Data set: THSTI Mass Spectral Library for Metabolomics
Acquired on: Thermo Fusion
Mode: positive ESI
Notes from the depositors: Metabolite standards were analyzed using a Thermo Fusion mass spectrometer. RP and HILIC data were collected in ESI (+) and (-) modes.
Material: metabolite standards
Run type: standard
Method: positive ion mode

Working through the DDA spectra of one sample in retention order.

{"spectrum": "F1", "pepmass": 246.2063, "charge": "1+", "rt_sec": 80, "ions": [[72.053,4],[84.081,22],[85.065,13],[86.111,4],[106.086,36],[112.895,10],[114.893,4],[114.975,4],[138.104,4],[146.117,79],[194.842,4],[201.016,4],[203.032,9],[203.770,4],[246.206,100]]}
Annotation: Likely formula C13H27NO3 ([M+H]+, ion C13H28NO3+). Confidence 0.96.
Peak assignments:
- 84.081: C5H10N+ (loss of C8H18O3)
- 85.065: C5H9O+ (loss of C8H19NO2)
- 106.086: C4H12NO2+ (loss of C9H16O)
- 146.117: C7H16NO2+ (loss of C6H12O)
- 246.206: C13H28NO3+ precursor
Ranked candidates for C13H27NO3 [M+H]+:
- CC1(C)CC(O)CC(C)(C)N1CCOCCO (in silico): 0.17
- CC(C)(O)CON1C(C)(C)CC(O)CC1(C)C: 0.09
- not listed: 0.74

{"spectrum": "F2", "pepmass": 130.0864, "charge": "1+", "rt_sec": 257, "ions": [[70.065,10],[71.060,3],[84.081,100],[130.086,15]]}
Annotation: Likely formula C6H11NO2 ([M+H]+, ion C6H12NO2+). Confidence 0.95.
Peak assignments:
- 70.065: C4H8N+ (loss of C2H4O2)
- 84.081: C5H10N+ (loss of CH2O2)
- 130.086: C6H12NO2+ precursor
Ranked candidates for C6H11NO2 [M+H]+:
- Pipecolic acid, O=C(O)C1CCCCN1: 0.24
- cycloleucine, NC1(C(=O)O)CCCC1: 0.04
- N-Methyl-L-proline, CN1CCCC1C(=O)O: 0.04
- not listed: 0.68

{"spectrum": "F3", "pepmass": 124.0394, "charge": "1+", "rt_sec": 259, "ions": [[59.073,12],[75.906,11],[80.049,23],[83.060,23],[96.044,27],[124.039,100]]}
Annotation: Likely formula C6H5NO2 ([M+H]+, ion C6H6NO2+). Class: Pyridines and derivatives. Confidence 0.98.
Peak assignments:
- 80.049: C5H6N+ (loss of CO2)
- 96.044: C5H6NO+ (loss of CO)
- 124.039: C6H6NO2+ precursor
Ranked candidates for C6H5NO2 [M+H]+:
- nicotinic acid, O=C(O)c1cccnc1: 0.48
- Isonicotinic acid, O=C(O)c1ccncc1: 0.32
- 6-oxa-8-azabicyclo[3.2.1]octa-1,4-dien-7-one, O=c1oc2[nH]c1=CCC=2: 0.03
- not listed: 0.17

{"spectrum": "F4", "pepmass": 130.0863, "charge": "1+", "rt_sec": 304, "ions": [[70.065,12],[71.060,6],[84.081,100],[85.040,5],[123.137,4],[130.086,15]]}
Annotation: Likely formula C6H11NO2 ([M+H]+, ion C6H12NO2+). Class: Carboxylic acids and derivatives. Confidence 0.92.
Peak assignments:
- 70.065: C4H8N+ (loss of C2H4O2)
- 84.081: C5H10N+ (loss of CH2O2)
- 130.086: C6H12NO2+ precursor

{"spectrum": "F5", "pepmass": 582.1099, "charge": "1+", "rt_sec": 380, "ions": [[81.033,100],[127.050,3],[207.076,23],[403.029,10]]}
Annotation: [M+NH4]+ of C16H26N2O16P2: dTDP-D-glucose, Cc1cn(C2CC(O)C(COP(=O)(O)OP(=O)(O)OC3OC(CO)C(O)C(O)C3O)O2)c(=O)[nH]c1=O, or an isomer much like it. Confidence 0.93.
Peak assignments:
- 81.033: C5H5O+
- 207.076: C10H11N2O3+
Ranked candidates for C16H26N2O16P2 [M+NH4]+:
- dTDP-D-glucose, Cc1cn(C2CC(O)C(COP(=O)(O)OP(=O)(O)OC3OC(CO)C(O)C(O)C3O)O2)c(=O)[nH]c1=O: 0.31
- Cc1cn(C2CC(O)C(COP(=O)(OC3OC(CO)C(O)C(O)C3O)OP(=O)(O)O)O2)c(=O)[nH]c1=O: 0.04
- not listed: 0.65
